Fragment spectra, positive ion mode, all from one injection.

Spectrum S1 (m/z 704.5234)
* 86.097   5.3 (C5H12N+)
* 97.006   2.5
* 184.074   100.0 (C5H15NO4P+)
* 185.077   2.6
Annotation: phosphatidylcholine; PC 30:1; C38H74NO8P; [M+H]+. Sum composition; the individual chains are not resolved. Eluted at 9.6 min. Collision energy 27.5.

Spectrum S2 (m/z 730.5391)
* 86.097   4.4 (C5H12N+)
* 184.074   100.0 (C5H15NO4P+)
Annotation: phosphatidylcholine; PC 32:2; C40H76NO8P; [M+H]+. Eluted at 9.7 min. Collision energy 27.5.

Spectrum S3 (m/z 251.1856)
* 57.034   6.8 (C3H5O+)
* 57.071   5.4 (C4H9+)
* 59.050   100.0 (C3H7O+)
* 75.045   4.7 (C3H7O2+)
* 89.060   5.8 (C4H9O2+)
* 95.050   6.8 (C6H7O+)
* 97.008   6.3
* 98.985   81.6
* 101.097   31.0 (C6H13O+)
* 117.091   17.7 (C6H13O2+)
* 149.024   5.7
* 153.070   12.5
* 159.042   18.7
* 233.037   8.0
Annotation: C12H27O5+; most likely C12H26O5 as [M+H]+. No structure assigned. Likely class: Organooxygen compounds. Eluted at 9.7 min. Collision energy 27.5.
Structure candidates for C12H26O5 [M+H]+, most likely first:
Tetrapropylene glycol, CC(O)COC(C)COC(C)COC(C)CO, p=31%
1-[2-[2-(2-hydroxypropoxy)propoxy]propoxy]propan-2-ol, CC(O)COCC(C)OCC(C)OCC(C)O, p=6%
3-[3-[3-(3-hydroxypropoxy)propoxy]propoxy]propan-1-ol, OCCCOCCCOCCCOCCCO, p=5%
CC(O)COC(C)COCC(C)OCC(C)O, p=3%
none of these, p=55%

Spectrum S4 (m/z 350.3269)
* 57.071   16.9 (C4H9+)
* 71.086   15.5 (C5H11+)
* 74.097   8.2
* 85.102   17.3 (C6H13+)
* 89.060   85.4
* 97.007   56.2
* 107.071   17.7 (C4H11O3+)
* 128.954   18.5
* 133.086   19.3
* 149.118   9.6 (C7H17O3+)
* 151.097   100.0 (C6H15O4+)
* 164.921   28.7
* 228.889   11.6
* 264.171   8.7
Annotation: C19H44NO4+; most likely C19H40O4 as [M+NH4]+. No structure assigned. Likely class: Organooxygen compounds. Eluted at 9.7 min. Collision energy 27.5.
Structure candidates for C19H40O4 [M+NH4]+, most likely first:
2-[2-(2-tridecoxyethoxy)ethoxy]ethanol, CCCCCCCCCCCCCOCCOCCOCCO, p=49%
2-[2-(2-tridecan-2-yloxyethoxy)ethoxy]ethanol, CCCCCCCCCCCC(C)OCCOCCOCCO, p=5%
none of these, p=46%

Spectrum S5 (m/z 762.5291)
* 57.071   16.3 (C4H9+)
* 65.997   30.4 (C3NO+)
* 71.086   15.9 (C5H11+)
* 81.071   15.4 (C6H9+)
* 83.086   11.5 (C6H11+)
* 85.102   11.7 (C6H13+)
* 95.086   18.9 (C7H11+)
* 97.008   10.7
* 97.102   10.9 (C7H13+)
* 109.102   11.5 (C8H13+)
* 184.074   18.9 (C5H15NO4P+)
* 226.952   25.8
* 577.520   100.0 (C37H69O4+)
* 579.570   23.9
Annotation: C40H77NO10P+; most likely C40H76NO10P as [M+H]+. No structure assigned. Likely class: Glycerophospholipids. Eluted at 9.7 min. Collision energy 27.5.

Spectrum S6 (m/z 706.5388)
* 86.097   4.4 (C5H12N+)
* 184.074   100.0 (C5H15NO4P+)
Annotation: C38H77NO8P+; most likely C38H76NO8P as [M+H]+. No structure assigned. Likely class: Glycerophospholipids. Eluted at 9.7 min. Collision energy 27.5.

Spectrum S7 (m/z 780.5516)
* 71.074   3.2
* 81.071   3.4
* 83.086   2.9
* 86.097   38.1 (C5H12N+)
* 95.086   3.8
* 121.102   3.2
* 146.982   100.0 (C2H5NaO4P+)
* 184.074   19.6
* 207.039   5.0 (C5H13NaO5P+)
* 439.223   2.9
* 575.505   26.9 (C37H67O4+)
* 597.487   53.9
* 721.479   13.6 (C39H71NaO8P+ loss of C3H9N)
* 780.552   5.5 (precursor)
Annotation: C42H80NNaO8P+; most likely C42H80NO8P as [M+Na]+. No structure assigned. Likely class: Glycerophospholipids. Eluted at 9.8 min. Collision energy 27.5.

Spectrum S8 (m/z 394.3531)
* 80.949   4.5
* 89.060   82.3
* 97.007   31.0
* 99.118   4.6 (C7H15+)
* 99.895   4.4
* 107.071   19.8 (C4H11O3+)
* 133.086   64.5
* 134.988   4.3
* 149.118   8.2 (C7H17O3+)
* 151.097   9.4 (C6H15O4+)
* 177.112   11.4
* 195.123   100.0 (C8H19O5+)
* 309.747   5.9
* 345.121   4.8
Annotation: C21H48NO5+; most likely C21H44O5 as [M+NH4]+. No structure assigned. Likely class: Organooxygen compounds. Eluted at 9.8 min. Collision energy 27.5.
Structure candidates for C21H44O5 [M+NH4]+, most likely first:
2-[2-[2-(2-tridecoxyethoxy)ethoxy]ethoxy]ethanol, CCCCCCCCCCCCCOCCOCCOCCOCCO, p=13%
2-[2-[2-(2-tridecan-7-yloxyethoxy)ethoxy]ethoxy]ethanol, CCCCCCC(CCCCCC)OCCOCCOCCOCCO, p=6%
CCCCCCCCCCCC(C)OCCOCCOCCOCCO (in silico), p=4%
none of these, p=77%

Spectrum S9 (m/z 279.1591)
* 57.071   17.1 (C4H9+)
* 149.024   100.0 (C8H5O3+)
* 167.034   5.3 (C8H7O4+)
* 191.071   14.0 (C11H11O3+ loss of C5H12O)
* 209.081   19.3 (C11H13O4+ loss of C5H10)
Annotation: C16H23O4+; most likely C16H22O4 as [M+H]+. No structure assigned. Likely class: Benzene and substituted derivatives. Eluted at 9.8 min. Collision energy 27.5.
Structure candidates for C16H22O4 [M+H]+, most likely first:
2-O-pentan-2-yl 1-O-propyl benzene-1,2-dicarboxylate, CCCOC(=O)c1ccccc1C(=O)OC(C)CCC, p=6%
Dibutyl phthalate, CCCCOC(=O)c1ccccc1C(=O)OCCCC, p=4%
Diisobutyl phthalate, CC(C)COC(=O)c1ccccc1C(=O)OCC(C)C, p=3%
none of these, p=87%

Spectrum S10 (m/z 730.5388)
* 86.097   6.2 (C5H12N+)
* 97.008   3.9
* 146.982   2.9
* 184.074   100.0 (C5H15NO4P+)
Annotation: Ion formula C40H77NO8P+; adduct and structure open. Likely class: Glycerophospholipids. Eluted at 9.8 min. Collision energy 27.5.

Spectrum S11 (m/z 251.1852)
* 57.034   7.7 (C3H5O+)
* 59.050   100.0 (C3H7O+)
* 83.086   5.4 (C6H11+)
* 89.060   8.3 (C4H9O2+)
* 95.050   4.8 (C6H7O+)
* 97.006   9.7
* 98.985   90.2
* 101.097   30.8 (C6H13O+)
* 117.092   23.5 (C6H13O2+)
* 149.024   5.6
* 153.070   12.0
* 159.042   24.7
* 233.037   8.2
* 233.191   5.6
Annotation: C12H27O5+; most likely C12H26O5 as [M+H]+. No structure assigned. Likely class: Organooxygen compounds. Eluted at 9.8 min. Collision energy 27.5.
Structure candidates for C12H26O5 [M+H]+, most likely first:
Tetrapropylene glycol, CC(O)COC(C)COC(C)COC(C)CO, p=31%
1-[2-[2-(2-hydroxypropoxy)propoxy]propoxy]propan-2-ol, CC(O)COCC(C)OCC(C)OCC(C)O, p=6%
3-[3-[3-(3-hydroxypropoxy)propoxy]propoxy]propan-1-ol, OCCCOCCCOCCCOCCCO, p=5%
CC(O)COC(C)COCC(C)OCC(C)O, p=3%
none of these, p=55%

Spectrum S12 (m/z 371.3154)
* 57.071   21.3 (C4H9+)
* 71.086   26.2 (C5H11+)
* 91.058   18.9
* 97.007   16.4
* 101.060   35.3 (C5H9O2+)
* 111.045   37.0 (C6H7O2+)
* 129.055   100.0 (C6H9O3+)
* 147.066   97.6 (C6H11O4+)
* 171.102   29.4
* 189.113   8.1
* 231.160   9.0
* 268.263   7.8
* 285.010   10.9
* 329.084   9.7
Annotation: Level 3: C22H42O4 | [M+H]+ | Di(2-ethylhexyl) adipate or isomer | CCCCC(CC)COC(=O)CCCCC(=O)OCC(CC)CCCC. Class: Lipids and lipid-like molecules > Fatty Acyls. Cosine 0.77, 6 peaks. Eluted at 9.9 min. Collision energy 27.5.

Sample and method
Organism: Homo sapiens
Acquired on: Thermo Q Exactive Orbitrap
Sample metadata: treatment: adipogenic differentiation cocktail; extract: ACN phase; strain: TERT-hWA; material: Adipocyte spheroids; time: day 19; method: ACN phase; reversed phase C18; positive mode
Title: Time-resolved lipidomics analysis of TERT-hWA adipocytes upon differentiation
